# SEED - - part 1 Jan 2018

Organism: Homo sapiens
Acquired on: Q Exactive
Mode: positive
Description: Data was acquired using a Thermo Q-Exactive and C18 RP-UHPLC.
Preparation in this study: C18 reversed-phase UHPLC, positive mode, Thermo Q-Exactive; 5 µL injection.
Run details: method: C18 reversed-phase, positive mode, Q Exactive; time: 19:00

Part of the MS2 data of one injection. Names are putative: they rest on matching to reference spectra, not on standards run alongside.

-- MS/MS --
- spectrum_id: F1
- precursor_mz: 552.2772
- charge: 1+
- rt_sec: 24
155.0815=999 C7H11N2O2+
127.0865=811 C6H11N2O+
398.2032=779 C17H28N5O6+
70.0654=659 C4H8N+
301.1499=241 C12H21N4O5+
252.1343=235 C12H18N3O3+
552.2782=158 C24H38N7O8+ precursor
226.1187=124 C10H16N3O3+
186.0870=84 C7H12N3O3+
126.0549=82 C6H8NO2+
195.1129=72 C10H15N2O2+
187.0709=64 C7H11N2O4+
399.2073=64
204.0976=59 C7H14N3O4+
Result: C24H38N7O8+; most likely C24H37N7O8 as [M+H]+. No structure assigned. Likely class: Polypeptides. (p = 0.98).
Candidates for C24H37N7O8 [M+H]+, with the chance of each: NCC(=O)N1CCCC1C(=O)N1CCCC1C(=O)N1CCCC1C(=O)NC(CCC(N)=O)C(=O)NCC(=O)O (in silico) 0.22; other 0.78

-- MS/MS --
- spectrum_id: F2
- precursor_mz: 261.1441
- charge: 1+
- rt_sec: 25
86.0965=999 C5H12N+
216.0325=530
136.0756=491 C8H10NO+
84.0808=306 C5H10N+
127.0389=190 C6H7O3+
148.0604=172 C5H10NO4+
129.1024=103 C6H13N2O+
85.0283=95 C4H5O2+
130.0499=88 C5H8NO3+
116.0708=88 C5H10NO2+
261.1452=85 C11H21N2O5+ precursor
70.0653=79 C4H8N+
182.0811=73 C9H12NO3+ (C2H9NO2 lost)
154.0859=68 C8H12NO2+
Result: C11H21N2O5+; most likely C11H20N2O5 as [M+H]+. No structure assigned. Likely class: Carboxylic acids and derivatives. (p = 0.97).
Candidates for C11H20N2O5 [M+H]+, with the chance of each: Leu-Glu, CC(C)CC(N)C(=O)NC(CCC(=O)O)C(=O)O 0.11; other 0.89

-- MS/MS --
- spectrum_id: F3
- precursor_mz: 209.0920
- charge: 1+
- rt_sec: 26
209.0921=999 C10H13N2O3+ precursor
163.0865=172 C9H11N2O+ (CH2O2 lost)
86.0965=110
70.0653=98 C4H8N+
84.0444=57 C4H6NO+
84.0810=56 C5H10N+
112.0503=39
129.1023=36
121.0283=34 C7H5O2+ (C3H8N2O lost)
164.0706=33 C9H10NO2+ (CH3NO lost)
192.1021=31
192.0643=29
65.0388=28 C5H5+
81.0336=15 C5H5O+
Result: C10H13N2O3+; most likely C10H12N2O3 as [M+H]+. No structure assigned. (p = 0.72)

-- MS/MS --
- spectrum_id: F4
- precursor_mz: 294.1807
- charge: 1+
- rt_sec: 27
84.0808=999 C5H10N+
120.0806=371 C8H10N+
129.1022=346 C6H13N2O+
147.0762=253 C5H11N2O3+
70.0655=226 C4H8N+
294.1803=145 C15H24N3O3+ precursor
130.0499=140 C5H8NO3+
84.0445=96 C4H6NO+
86.0965=78 C5H12N+
147.1129=73 C6H15N2O2+
72.0811=46 C4H10N+
101.1070=42 C5H13N2+
130.0861=40 C6H12NO2+
56.0499=33
Result: C15H24N3O3+; most likely C15H23N3O3 as [M+H]+. No structure assigned. (p = 0.99).
Candidates for C15H23N3O3 [M+H]+, with the chance of each: Lysylphenylalanine, NCCCCC(N)C(=O)NC(Cc1ccccc1)C(=O)O 0.47; phenylalanyllysine, NCCCCC(NC(=O)C(N)Cc1ccccc1)C(=O)O 0.11; other 0.42

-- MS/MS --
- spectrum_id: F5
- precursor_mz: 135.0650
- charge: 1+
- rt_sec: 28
59.0496=999 C3H7O+ (C2H4O3 lost)
103.0389=635 C4H7O3+ (CH4O lost)
56.9652=499
89.0596=299 C4H9O2+ (CH2O2 lost)
112.0279=210
116.0704=144
121.0331=79
91.0543=78
79.0543=76
122.0193=72
109.0227=66
70.0654=64
107.0491=64
84.9598=63
Result: C5H11O4+; most likely C5H10O4 as [M+H]+. No structure assigned. (p = 0.98)

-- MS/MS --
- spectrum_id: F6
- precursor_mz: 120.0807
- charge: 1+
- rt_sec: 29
120.0808=999 C8H10N+ precursor
103.0542=243 C8H7+ (NH3 lost)
93.0698=76 C7H9+ (HCN lost)
56.9652=46
97.0077=29
108.0387=26
91.0543=24 C7H7+ (CH3N lost)
117.0439=18
109.0047=18
84.9598=15
88.0233=14
55.0546=13 C4H7+ (C4H3N lost)
104.0577=11
95.0490=10
Result: The ion is C8H10N+. (p = 1.00)

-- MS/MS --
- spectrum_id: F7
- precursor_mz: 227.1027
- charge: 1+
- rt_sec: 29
116.0705=999 C5H10NO2+
84.0444=556 C4H6NO+ (*C1CCC(=O)N1)
70.0654=429 C4H8N+ pyrrolinium (proline/pyrrolidine immonium)
227.1039=254 C10H15N2O4+ precursor
181.0972=154 C9H13N2O2+ (CH2O2 lost)
209.0926=82 C10H13N2O3+ (H2O lost)
103.0389=59
87.0441=53
163.0962=51
84.0809=39 C5H10N+
109.0285=36
72.0810=32
163.9404=24
137.0598=24
Result: [M+H]+ of PyroGlu-Pro (C10H14N2O4); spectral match. O=C1CCC(C(=O)N2CCCC2C(=O)O)N1

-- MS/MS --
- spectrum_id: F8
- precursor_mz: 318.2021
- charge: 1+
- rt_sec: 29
86.0965=999 C5H12N+
185.1648=685 C10H21N2O+
72.0810=459 C4H10N+
70.0654=302 C4H8N+
213.1597=181 C11H21N2O2+
84.0807=74 C5H10N+
201.1233=66 C9H17N2O3+
143.1178=48 C7H15N2O+
219.1340=47 C9H19N2O4+ (C5H9NO lost)
88.0393=45 C3H6NO2+
84.0445=29
129.1021=28
110.0712=27
87.0996=24
Result: C14H28N3O5+; most likely C14H27N3O5 as [M+H]+. No structure assigned. Likely class: Polypeptides. (p = 0.99).
Candidates for C14H27N3O5 [M+H]+, with the chance of each: Val-Ile-Ser, CCC(C)C(NC(=O)C(N)C(C)C)C(=O)NC(CO)C(=O)O 0.13; Val-Leu-Ser, CC(C)CC(NC(=O)C(N)C(C)C)C(=O)NC(CO)C(=O)O 0.06; Ile-Val-Ser, CCC(C)C(N)C(=O)NC(C(=O)NC(CO)C(=O)O)C(C)C 0.06; Leu-Val-Ser, CC(C)CC(N)C(=O)NC(C(=O)NC(CO)C(=O)O)C(C)C 0.03; other 0.72
